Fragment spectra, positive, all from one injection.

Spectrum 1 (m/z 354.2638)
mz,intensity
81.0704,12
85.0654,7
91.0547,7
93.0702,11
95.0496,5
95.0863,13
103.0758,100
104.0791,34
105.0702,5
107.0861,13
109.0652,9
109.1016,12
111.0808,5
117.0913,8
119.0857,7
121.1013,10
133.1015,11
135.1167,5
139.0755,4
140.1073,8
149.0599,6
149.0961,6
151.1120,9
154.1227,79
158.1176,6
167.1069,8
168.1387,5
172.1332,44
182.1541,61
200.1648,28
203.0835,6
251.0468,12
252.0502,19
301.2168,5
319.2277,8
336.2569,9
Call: Ion formula C20H36NO4+; adduct and structure open. Elutes at 8.9 min.

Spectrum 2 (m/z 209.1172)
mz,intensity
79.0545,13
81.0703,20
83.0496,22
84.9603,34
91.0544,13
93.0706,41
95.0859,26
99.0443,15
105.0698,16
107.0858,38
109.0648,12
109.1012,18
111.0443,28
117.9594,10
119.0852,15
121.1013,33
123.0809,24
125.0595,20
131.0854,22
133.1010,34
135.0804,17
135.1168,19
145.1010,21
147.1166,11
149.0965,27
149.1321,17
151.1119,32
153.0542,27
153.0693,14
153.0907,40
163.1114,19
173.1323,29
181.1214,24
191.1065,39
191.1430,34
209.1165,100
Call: Ion formula C12H17O3+; adduct and structure open. Elutes at 8.9 min.

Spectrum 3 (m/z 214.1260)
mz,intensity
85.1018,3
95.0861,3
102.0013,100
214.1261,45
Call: Best structure, with high confidence: Octhilinone, CCCCCCCCn1sccc1=O (C11H19NOS, [M+H]+). Elutes at 9.2 min.
Structure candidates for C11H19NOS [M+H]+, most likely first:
- Octhilinone, CCCCCCCCn1sccc1=O (0.94)
- other (0.06)

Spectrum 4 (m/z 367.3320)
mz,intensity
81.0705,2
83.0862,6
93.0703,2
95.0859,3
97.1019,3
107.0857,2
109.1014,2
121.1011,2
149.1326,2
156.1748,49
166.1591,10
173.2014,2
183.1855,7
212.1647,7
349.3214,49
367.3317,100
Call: Ion formula C22H43N2O2+; adduct and structure open. Elutes at 9.3 min.

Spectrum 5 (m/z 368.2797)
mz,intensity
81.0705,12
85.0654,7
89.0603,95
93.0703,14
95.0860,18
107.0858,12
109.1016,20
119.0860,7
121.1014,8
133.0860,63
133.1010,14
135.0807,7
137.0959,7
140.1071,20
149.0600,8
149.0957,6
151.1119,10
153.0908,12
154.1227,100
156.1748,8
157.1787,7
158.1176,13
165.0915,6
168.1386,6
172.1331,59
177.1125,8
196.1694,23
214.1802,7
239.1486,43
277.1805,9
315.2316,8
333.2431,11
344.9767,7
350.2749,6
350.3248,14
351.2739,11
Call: Ion formula C21H38NO4+; adduct and structure open. Elutes at 9.4 min.

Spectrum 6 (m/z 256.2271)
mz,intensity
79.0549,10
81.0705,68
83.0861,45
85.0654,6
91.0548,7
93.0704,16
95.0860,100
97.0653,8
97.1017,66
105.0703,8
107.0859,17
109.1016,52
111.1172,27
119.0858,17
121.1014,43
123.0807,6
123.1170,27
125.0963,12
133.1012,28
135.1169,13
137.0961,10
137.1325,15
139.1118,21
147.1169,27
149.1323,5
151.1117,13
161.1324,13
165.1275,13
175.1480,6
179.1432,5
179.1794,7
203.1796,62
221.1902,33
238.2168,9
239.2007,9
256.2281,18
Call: Ion formula C15H30NO2+; adduct and structure open. Elutes at 9.5 min.

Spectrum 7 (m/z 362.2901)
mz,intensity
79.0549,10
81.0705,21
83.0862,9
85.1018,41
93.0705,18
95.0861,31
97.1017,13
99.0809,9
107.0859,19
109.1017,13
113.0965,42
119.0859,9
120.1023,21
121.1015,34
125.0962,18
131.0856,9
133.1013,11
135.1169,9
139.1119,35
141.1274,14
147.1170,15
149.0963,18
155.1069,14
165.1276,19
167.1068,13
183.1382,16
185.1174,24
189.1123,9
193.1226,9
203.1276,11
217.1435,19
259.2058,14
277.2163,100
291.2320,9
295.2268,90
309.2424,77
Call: Ion formula C19H40NO5+; adduct and structure open. Class: Fatty Acyls. Elutes at 9.5 min.

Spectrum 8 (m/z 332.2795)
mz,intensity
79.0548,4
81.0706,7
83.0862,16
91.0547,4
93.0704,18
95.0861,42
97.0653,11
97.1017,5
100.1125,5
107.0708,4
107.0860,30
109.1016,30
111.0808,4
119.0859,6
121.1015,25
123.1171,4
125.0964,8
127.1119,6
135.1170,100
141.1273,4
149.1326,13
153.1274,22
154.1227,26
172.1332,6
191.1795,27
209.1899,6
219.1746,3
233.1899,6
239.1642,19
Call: Ion formula C18H38NO4+; adduct and structure open. Elutes at 9.5 min.

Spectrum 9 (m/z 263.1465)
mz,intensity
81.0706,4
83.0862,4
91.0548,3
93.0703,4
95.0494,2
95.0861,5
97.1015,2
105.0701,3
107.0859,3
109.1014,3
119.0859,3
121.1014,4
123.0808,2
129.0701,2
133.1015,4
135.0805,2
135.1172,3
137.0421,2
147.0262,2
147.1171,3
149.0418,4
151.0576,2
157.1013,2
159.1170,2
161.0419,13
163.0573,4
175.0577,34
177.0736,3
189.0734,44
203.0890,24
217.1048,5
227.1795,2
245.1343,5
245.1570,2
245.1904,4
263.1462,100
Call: Ion C16H23OS+, likely [M+H]+ of C16H22OS; structure open. Elutes at 9.7 min.
Structure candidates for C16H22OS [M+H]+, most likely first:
- CC1(C)CCCC2(C)c3ccccc3S(=O)CC12 (in silico) (0.11)
- other (0.89)

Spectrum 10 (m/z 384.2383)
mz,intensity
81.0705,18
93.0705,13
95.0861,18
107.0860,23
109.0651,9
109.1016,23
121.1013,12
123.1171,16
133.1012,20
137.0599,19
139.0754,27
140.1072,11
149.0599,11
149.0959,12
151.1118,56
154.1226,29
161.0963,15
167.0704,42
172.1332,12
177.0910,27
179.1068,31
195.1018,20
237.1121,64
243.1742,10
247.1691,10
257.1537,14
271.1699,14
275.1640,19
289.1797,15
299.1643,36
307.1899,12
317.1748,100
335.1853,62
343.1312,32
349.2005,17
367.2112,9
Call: Ion formula C20H34NO6+; adduct and structure open. Elutes at 9.7 min.

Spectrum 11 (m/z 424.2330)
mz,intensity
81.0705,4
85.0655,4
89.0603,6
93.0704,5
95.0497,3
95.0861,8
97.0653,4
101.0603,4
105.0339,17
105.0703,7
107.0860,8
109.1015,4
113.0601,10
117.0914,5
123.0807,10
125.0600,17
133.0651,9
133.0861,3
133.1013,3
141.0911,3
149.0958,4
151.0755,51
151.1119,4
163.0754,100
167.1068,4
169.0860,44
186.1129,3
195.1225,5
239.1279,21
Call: Ion C22H34NO7+, likely [M+NH4]+ of C22H30O7; structure open. Elutes at 9.8 min.

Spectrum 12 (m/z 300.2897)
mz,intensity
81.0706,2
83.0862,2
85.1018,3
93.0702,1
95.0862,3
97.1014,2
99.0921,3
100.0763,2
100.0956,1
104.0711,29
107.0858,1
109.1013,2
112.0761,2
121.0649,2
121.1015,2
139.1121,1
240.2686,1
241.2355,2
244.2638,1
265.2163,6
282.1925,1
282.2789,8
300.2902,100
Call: Ion C18H38NO2+, likely [M+H]+ of C18H37NO2; structure open. Elutes at 9.8 min.

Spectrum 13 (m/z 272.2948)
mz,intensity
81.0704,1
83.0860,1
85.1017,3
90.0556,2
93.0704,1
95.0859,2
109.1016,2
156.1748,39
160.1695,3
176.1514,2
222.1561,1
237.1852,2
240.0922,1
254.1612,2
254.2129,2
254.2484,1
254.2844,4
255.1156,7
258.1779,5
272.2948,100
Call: Ion formula C17H38NO+; adduct and structure open. Elutes at 9.8 min.

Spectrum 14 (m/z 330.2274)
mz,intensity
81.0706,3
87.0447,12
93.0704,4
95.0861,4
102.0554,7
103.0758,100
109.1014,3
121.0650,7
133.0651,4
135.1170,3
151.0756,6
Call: Ion formula probably C17H32NO5+. Elutes at 10.0 min.

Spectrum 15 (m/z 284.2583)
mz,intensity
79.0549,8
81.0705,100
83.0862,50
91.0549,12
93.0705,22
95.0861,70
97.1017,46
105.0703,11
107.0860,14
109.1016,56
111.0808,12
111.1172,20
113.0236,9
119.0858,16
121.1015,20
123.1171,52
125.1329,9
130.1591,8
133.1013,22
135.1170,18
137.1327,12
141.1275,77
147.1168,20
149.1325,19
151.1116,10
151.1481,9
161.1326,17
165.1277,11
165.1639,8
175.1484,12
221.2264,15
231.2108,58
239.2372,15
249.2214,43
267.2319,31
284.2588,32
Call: Ion formula C17H34NO2+; adduct and structure open. Elutes at 10.2 min.

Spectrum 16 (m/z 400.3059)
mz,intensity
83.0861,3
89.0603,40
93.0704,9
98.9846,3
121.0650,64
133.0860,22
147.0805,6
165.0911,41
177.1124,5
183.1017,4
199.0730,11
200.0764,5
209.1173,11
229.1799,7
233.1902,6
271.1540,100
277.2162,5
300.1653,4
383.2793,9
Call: Ion formula C22H42NO5+; adduct and structure open. Elutes at 10.3 min.

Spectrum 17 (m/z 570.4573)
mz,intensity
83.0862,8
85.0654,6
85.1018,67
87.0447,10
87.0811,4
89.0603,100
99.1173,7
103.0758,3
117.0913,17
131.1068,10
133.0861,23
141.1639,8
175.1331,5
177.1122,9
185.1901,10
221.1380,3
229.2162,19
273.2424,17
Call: Ion C29H64NO9+, likely [M+NH4]+ of C29H60O9; structure open. Class: Organooxygen compounds. Elutes at 10.8 min.

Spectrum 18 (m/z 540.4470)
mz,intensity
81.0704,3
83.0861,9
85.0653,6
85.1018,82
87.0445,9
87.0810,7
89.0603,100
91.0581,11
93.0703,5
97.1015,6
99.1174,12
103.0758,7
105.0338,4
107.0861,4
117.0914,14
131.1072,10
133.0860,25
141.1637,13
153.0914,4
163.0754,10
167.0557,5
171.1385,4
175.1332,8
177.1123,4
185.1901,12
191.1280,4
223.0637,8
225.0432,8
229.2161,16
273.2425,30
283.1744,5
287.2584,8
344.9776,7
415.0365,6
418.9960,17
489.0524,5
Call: Ion C28H62NO8+, likely [M+NH4]+ of C28H58O8; structure open. Class: Organooxygen compounds. Elutes at 11.0 min.

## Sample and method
Instrument: Q Exactive
Study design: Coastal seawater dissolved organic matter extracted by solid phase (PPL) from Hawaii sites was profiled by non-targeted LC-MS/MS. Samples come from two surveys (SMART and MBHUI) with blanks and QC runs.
Run type: blank
Data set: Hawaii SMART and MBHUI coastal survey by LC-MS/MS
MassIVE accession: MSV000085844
